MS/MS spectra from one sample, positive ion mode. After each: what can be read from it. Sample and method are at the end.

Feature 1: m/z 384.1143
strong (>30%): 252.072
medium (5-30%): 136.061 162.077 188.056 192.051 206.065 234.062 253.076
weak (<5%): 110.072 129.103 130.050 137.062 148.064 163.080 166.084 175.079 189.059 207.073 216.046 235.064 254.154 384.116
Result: Formula C14H17N5O8, ion [M+H]+. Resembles S-N6-succinyladenosine (O=C(O)C(CC(=O)O)Nc1ncnc2c1ncn2C1OC(CO)C(O)C1O) but not peak for peak; possibly an isomer. tR 34 s.
Peaks:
- 384.116 precursor
- 252.072 C9H10N5O4+
- 234.062 C9H8N5O3+
- 216.046 C3H10N3O8+
- 162.077 C7H8N5+
- 136.061 C5H6N5+

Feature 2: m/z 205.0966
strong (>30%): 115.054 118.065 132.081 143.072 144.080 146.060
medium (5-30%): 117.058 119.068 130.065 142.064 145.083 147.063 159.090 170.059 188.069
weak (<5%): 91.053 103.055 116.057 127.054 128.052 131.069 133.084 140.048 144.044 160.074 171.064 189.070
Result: Level 2: Tryptophan | C11H12N2O2 | [M+H]+ | c1cccc2c(CC(N)C(=O)O)c[nH]c12. tR 57 s.
Peaks:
- 188.069 C11H10NO2+
- 170.059 C11H8NO+
- 159.090 C10H11N2+ tryptophan immonium
- 146.060 C9H8NO+
- 144.080 C10H10N+
- 143.072 C10H9N+•
- 142.064 C10H8N+
- 132.081 C9H10N+ (*Cc1c[nH]c2ccccc12)
- 130.065 C9H8N+ indolylmethyl (quinolinium)
- 127.054 C10H7+
- 118.065 C8H8N+ (*c1c[nH]c2ccccc12)
- 115.054 C9H7+
- 91.053 C7H7+

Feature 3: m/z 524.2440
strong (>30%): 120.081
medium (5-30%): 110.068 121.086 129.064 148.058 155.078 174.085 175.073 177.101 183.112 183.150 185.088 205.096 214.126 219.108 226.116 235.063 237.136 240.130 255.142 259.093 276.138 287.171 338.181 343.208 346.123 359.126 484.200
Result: Not annotated. tR 179 s.

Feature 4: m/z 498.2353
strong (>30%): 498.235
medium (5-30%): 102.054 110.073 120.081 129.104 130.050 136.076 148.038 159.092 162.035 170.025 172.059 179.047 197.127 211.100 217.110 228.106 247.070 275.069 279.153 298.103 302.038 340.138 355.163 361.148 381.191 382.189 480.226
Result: Ion C23H29FN9O3+; neutral C23H28FN9O3, RDBE 14; structure open. tR 204 s.
Peaks:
- 498.235 precursor
- 480.226 C23H27FN9O2+
- 361.148 C18H17N8O+
- 179.047 C6H4FN6+
- 172.059 C5H8N4O3+•
- 162.035 C9H5FNO+
- 130.050 C5H8NO3+
- 102.054 C4H8NO2+

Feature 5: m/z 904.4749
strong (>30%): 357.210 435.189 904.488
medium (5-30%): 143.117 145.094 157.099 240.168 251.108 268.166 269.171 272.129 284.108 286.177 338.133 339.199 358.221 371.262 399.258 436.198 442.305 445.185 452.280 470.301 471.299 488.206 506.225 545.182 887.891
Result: Not annotated. tR 241 s.

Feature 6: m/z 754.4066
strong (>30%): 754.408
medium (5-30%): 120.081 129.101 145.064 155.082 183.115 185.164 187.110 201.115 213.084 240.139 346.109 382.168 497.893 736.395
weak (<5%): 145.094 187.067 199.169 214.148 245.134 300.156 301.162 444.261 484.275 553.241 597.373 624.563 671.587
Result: C39H54F2N7O6+ fits the precursor and fragments; [M+H]+ of C39H53F2N7O6. Structure not assigned. tR 291 s.
Peaks:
- 754.408 precursor
- 736.395 C39H52F2N7O5+
- 214.148 C6H18F2N5O+
- 213.084 C10H11F2N2O+
- 199.169 C12H23O2+
- 185.164 C10H21N2O+
- 145.064 C10H9O+
- 129.101 C6H13N2O+

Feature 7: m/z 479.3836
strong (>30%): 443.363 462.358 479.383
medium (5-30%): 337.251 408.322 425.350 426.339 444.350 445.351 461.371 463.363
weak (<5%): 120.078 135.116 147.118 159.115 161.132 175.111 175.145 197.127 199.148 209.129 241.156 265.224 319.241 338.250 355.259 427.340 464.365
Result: The ion is C28H51N2O4+. Likely class: Steroids and steroid derivatives. tR 296 s.
Peaks:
- 479.383 precursor
- 462.358 C28H48NO4+
- 461.371 C28H49N2O3+
- 443.363 C28H47N2O2+
- 425.350 C28H45N2O+
- 355.259 C19H35N2O4+
- 241.156 C17H21O+
- 209.129 C11H17N2O2+
- 199.148 C15H19+
- 197.127 C10H17N2O2+
- 175.111 C12H15O+
- 161.132 C12H17+
- 159.115 C12H15+
- 135.116 C10H15+

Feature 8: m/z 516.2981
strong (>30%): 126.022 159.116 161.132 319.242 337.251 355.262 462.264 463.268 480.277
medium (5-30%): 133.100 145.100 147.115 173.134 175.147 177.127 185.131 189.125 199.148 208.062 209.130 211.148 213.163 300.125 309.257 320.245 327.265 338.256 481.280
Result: Ion C26H46NO7S+, likely [M+H]+ of C26H45NO7S; structure open. tR 303 s.
Structure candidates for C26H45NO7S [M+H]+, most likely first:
- taurohyocholic acid, CC(CCC(=O)NCCS(=O)(=O)O)C1CCC2C3C(O)C(O)C4CC(O)CCC4(C)C3CCC12C (30%)
- CC(CCC(=O)NCCS(=O)(=O)O)C1CCC2C3(O)CCC4CC(O)CCC4(C)C3CC(O)C12C (5%)
- CC(CCC(=O)NCCS(=O)(=O)O)C1CCC2C3CC(O)C4CC(O)CCC4(C)C3CC(O)C12C (3%)
- not listed (62%)
Peaks:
- 480.277 C26H42NO5S+
- 462.264 C26H40NO4S+
- 355.262 C24H35O2+
- 337.251 C24H33O+
- 327.265 C23H35O+
- 319.242 C24H31+
- 309.257 C23H33+
- 300.125 C14H22NO4S+
- 213.163 C16H21+
- 211.148 C16H19+
- 208.062 C7H14NO4S+
- 199.148 C15H19+
- 185.131 C14H17+
- 177.127 C12H17O+
- 175.147 C13H19+
- 161.132 C12H17+
- 159.116 C12H15+
- 147.115 C11H15+
- 145.100 C11H13+
- 133.100 C10H13+
- 126.022 C2H8NO3S+

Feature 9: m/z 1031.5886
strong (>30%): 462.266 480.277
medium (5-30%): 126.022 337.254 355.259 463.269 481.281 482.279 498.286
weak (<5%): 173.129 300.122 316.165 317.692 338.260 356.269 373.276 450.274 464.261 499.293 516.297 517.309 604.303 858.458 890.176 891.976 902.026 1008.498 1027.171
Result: The ion is C52H91N2O14S2+. tR 311 s.
Structure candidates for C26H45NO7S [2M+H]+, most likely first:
- taurohyocholic acid, CC(CCC(=O)NCCS(=O)(=O)O)C1CCC2C3C(O)C(O)C4CC(O)CCC4(C)C3CCC12C (30%)
- not listed (70%)
Peaks:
- 355.259 C19H35N2O4+
- 337.254 C21H37OS+
- 126.022 C2H8NO3S+

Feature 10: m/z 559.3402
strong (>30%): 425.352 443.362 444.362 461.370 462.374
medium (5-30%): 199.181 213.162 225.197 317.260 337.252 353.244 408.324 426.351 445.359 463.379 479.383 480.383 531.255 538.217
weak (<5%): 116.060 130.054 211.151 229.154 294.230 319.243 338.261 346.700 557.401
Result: Ion C28H51N2O7S+, likely [M+H]+ of C28H50N2O7S; structure open. Likely class: Steroids and steroid derivatives. tR 322 s.
Structure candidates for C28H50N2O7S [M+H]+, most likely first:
- CC(CCC(=O)NCCCCN)C1CCC2C3C(O)CC4CC(OS(=O)(=O)O)CCC4(C)C3CC(O)C12C (in silico) (17%)
- CC(CCC(=O)NCCCCN)C1CCC2C3C(O)CC4CC(O)CCC4(C)C3CC(OS(=O)(=O)O)C12C (in silico) (4%)
- CC(CCC(=O)NCCCCN)C1CCC2C3C(OS(=O)(=O)O)CC4CC(O)CCC4(C)C3CC(O)C12C (in silico) (3%)
- not listed (76%)
Peaks:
- 479.383 C28H51N2O4+
- 461.370 C28H49N2O3+
- 443.362 C25H51N2O2S+
- 408.324 C25H44O4+•
- 337.252 C16H37N2O3S+
- 319.243 C21H35S+
- 317.260 C17H37N2OS+
- 229.154 C11H21N2O3+
- 225.197 C13H25N2O+
- 213.162 C16H21+
- 211.151 C13H23S+
- 199.181 C11H23N2O+

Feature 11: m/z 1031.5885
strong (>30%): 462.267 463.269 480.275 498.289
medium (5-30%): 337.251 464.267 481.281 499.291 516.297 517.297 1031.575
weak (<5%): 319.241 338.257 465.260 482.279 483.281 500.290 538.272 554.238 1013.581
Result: The ion is C52H91N2O14S2+. tR 346 s.
Peaks:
- 464.267 C22H42NO7S+

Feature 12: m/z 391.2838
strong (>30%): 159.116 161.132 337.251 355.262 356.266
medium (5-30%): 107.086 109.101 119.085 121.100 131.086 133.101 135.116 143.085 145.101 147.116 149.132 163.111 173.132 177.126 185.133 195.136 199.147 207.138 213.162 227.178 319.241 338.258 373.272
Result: Ion C24H39O4+, likely [M+H]+ of C24H38O4; structure open. Likely class: Steroids and steroid derivatives. tR 372 s.
Structure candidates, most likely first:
- CC(CCC(=O)O)C1CCC2C3CC(=O)C4CC(O)CCC4(C)C3CCC12C as [M+H]+ (16%)
- 3beta,7beta-Dihydroxychol-5-en-24-oic Acid, CC(CCC(=O)O)C1CCC2C3C(O)C=C4CC(O)CCC4(C)C3CCC12C as [M+H]+ (6%)
- Muricholic acid, CC(CCC(=O)O)C1CCC2C3C(O)C(O)C4CC(O)CCC4(C)C3CCC12C as [M+H-H2O]+ (4%)
- 12alpha-hydroxy-3-oxo-5beta-cholan-24-oate, CC(CCC(=O)O)C1CCC2C3CCC4CC(=O)CCC4(C)C3CC(O)C12C as [M+H]+ (4%)
- not listed (70%)
Peaks:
- 373.272 C24H37O3+
- 355.262 C24H35O2+
- 338.258 C24H34O+•
- 337.251 C24H33O+
- 319.241 C24H31+
- 227.178 C17H23+
- 213.162 C16H21+
- 207.138 C13H19O2+
- 199.147 C15H19+
- 185.133 C14H17+
- 177.126 C12H17O+
- 173.132 C13H17+
- 163.111 C11H15O+
- 161.132 C12H17+
- 159.116 C12H15+
- 149.132 C11H17+
- 147.116 C11H15+
- 145.101 C11H13+
- 143.085 C11H11+
- 135.116 C10H15+
- 133.101 C10H13+
- 131.086 C10H11+
- 121.100 C9H13+
- 119.085 C9H11+
- 109.101 C8H13+
- 107.086 C8H11+

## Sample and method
MS platform: maXis
Preparation in this study: Aqueous and organic extraction fractions; LC-MS on a Bruker maXis QTOF.
Run type: pooled QC
Dataset: Mouse dataset
MassIVE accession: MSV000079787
